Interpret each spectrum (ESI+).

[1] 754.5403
184.0716 <23>
327.2889 <69> <C20H39O3+>
579.5254 <31>
580.5416 <17>
581.5417 <141>
613.5197 <782> <C40H69O4+ loss of C2H8NO4P>
754.5378 <1000> <C42H77NO8P+ precursor>
Annotation: Lipid: PE 37:4 (C42H76NO8P, [M+H]+). RT 6.7 min.

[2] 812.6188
86.0971 <7>
124.9996 <15> <C2H6O4P+>
184.0723 <173> <C5H15NO4P+>
184.8557 <6>
184.9609 <10>
185.1671 <6>
524.3709 <16> <C26H55NO7P+>
528.3447 <7> <C28H51NO6P+>
629.5489 <5>
810.0276 <44>
812.6154 <1000> <C46H87NO8P+ precursor>
Annotation: phosphatidylcholine; PC 38:3; C46H86NO8P; [M+H]+. RT 7.1 min.

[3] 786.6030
86.0975 <9>
125.0000 <22> <C2H6O4P+>
184.0727 <232> <C5H15NO4P+>
184.8563 <10>
184.9617 <15>
185.1679 <13>
522.3543 <8>
524.3691 <11> <C26H55NO7P+>
603.5325 <7>
784.0945 <54>
786.5984 <1000> <C44H85NO8P+ precursor>
Annotation: Lipid: PC 36:2 (C44H84NO8P, [M+H]+). RT 6.8 min.

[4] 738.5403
203.1791 <12>
280.3007 <13> <C19H38N+>
293.2858 <10>
330.2786 <8>
361.2739 <313> <C23H37O3+>
378.2773 <182>
452.3122 <14> <C22H47NO6P+>
484.2792 <24> <C25H43NO6P+>
597.5227 <115> <C40H69O3+ loss of C2H8NO4P>
720.5297 <19> <C42H75NO6P+ loss of H2O>
736.1794 <7>
738.5444 <1000> <C42H77NO7P+ precursor>
Annotation: Ion C42H77NO7P+, likely [M+H]+ of C42H76NO7P; structure open. Likely class: Glycerophospholipids. RT 7.0 min.

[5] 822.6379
184.0732 <137> <C5H15NO4P+>
185.0756 <8>
639.5425 <8>
763.5283 <9>
763.6017 <15> <C46H84O6P+ loss of C2H5NO>
764.6068 <114> <C46H85O6P+•>
820.0071 <7>
822.6349 <1000> <C48H89NO7P+ precursor>
Annotation: [M+H]+ of PC O-40:5, C48H88NO7P (rule-based lipid annotation). Only the total of carbons and double bonds is known. RT 7.2 min.

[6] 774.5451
184.0730 <17> <C5H15NO4P+>
292.3016 <11>
385.2744 <394> <C25H37O3+>
390.2776 <189>
508.2826 <26> <C27H43NO6P+>
633.5230 <126> <C43H69O3+ loss of C2H8NO4P>
756.5304 <15>
774.5454 <1000> <C45H77NO7P+ precursor>
Annotation: Ion C45H77NO7P+, likely [M+H]+ of C45H76NO7P; structure open. RT 6.7 min.

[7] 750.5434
203.1777 <18>
269.2253 <13>
292.2991 <16>
305.2833 <9>
361.2736 <415> <C23H37O3+>
364.2604 <15>
387.2898 <35> <C25H39O3+>
390.2769 <285>
464.3149 <10>
484.2830 <42> <C25H43NO6P+>
609.5246 <188> <C41H69O3+ loss of C2H8NO4P>
732.5374 <23>
750.5446 <1000> <C43H77NO7P+ precursor>
Annotation: Ion C43H77NO7P+, likely [M+H]+ of C43H76NO7P; structure open. Likely class: Glycerophospholipids. RT 6.8 min.

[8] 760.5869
86.0977 <11>
125.0001 <23> <C2H6O4P+>
184.0729 <232> <C5H15NO4P+>
184.8573 <19>
184.9628 <12>
185.0660 <16>
185.1687 <13>
478.3282 <6>
496.3400 <21> <C24H51NO7P+>
504.3459 <8>
577.5190 <8>
758.1627 <56>
760.5837 <1000> <C42H83NO8P+ precursor>
Annotation: PC 34:1, C42H82NO8P, [M+H]+; phosphatidylcholine by its class-specific fragments. Sum composition; the individual chains are not resolved. RT 6.6 min.

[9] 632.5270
243.2115 <36>
261.2216 <63> <C18H29O+>
335.2580 <208> <C21H35O3+>
337.2756 <381>
339.2866 <31>
523.4564 <24>
597.4862 <1000> <C39H65O4+ loss of H2O + NH3>
615.4988 <681> <C39H67O5+ loss of NH3>
632.5242 <928> <C39H70NO5+ precursor>
Annotation: The ion is C39H70NO5+. Likely class: Glycerolipids. RT 7.1 min.

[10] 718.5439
124.9999 <24>
184.0735 <1000> <C5H15NO4P+>
478.3273 <38>
577.5190 <909> <C37H69O4+ loss of C2H8NO4P>
716.2792 <24>
Annotation: The ion is C39H77NO8P+. RT 6.9 min.

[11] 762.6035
86.0977 <8>
125.0000 <20> <C2H6O4P+>
184.0730 <235> <C5H15NO4P+>
184.8562 <7>
184.9620 <13>
185.0724 <6>
185.1684 <7>
492.3438 <11> <C25H51NO6P+>
510.3564 <19> <C25H53NO7P+>
579.5359 <7>
760.1710 <47>
762.5998 <1000> <C42H85NO8P+ precursor>
Annotation: PC 34:0, C42H84NO8P, [M+H]+; phosphatidylcholine by its class-specific fragments. RT 7.1 min.

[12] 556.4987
257.2105 <70> <C15H29O3+>
283.2273 <49> <C17H31O3+>
285.2439 <56> <C17H33O3+>
311.2564 <52> <C19H35O3+>
313.2782 <52>
339.2884 <110> <C21H39O3+>
519.7978 <30>
521.4550 <1000> <C33H61O4+ loss of H2O + NH3>
539.4748 <46>
556.4918 <215> <C33H66NO5+ precursor>
Annotation: Ion C33H66NO5+, likely [M+NH4]+ of C33H62O5; structure open. Likely class: Glycerolipids. RT 7.0 min.

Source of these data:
Sample metadata: run type: pooled QC
Project: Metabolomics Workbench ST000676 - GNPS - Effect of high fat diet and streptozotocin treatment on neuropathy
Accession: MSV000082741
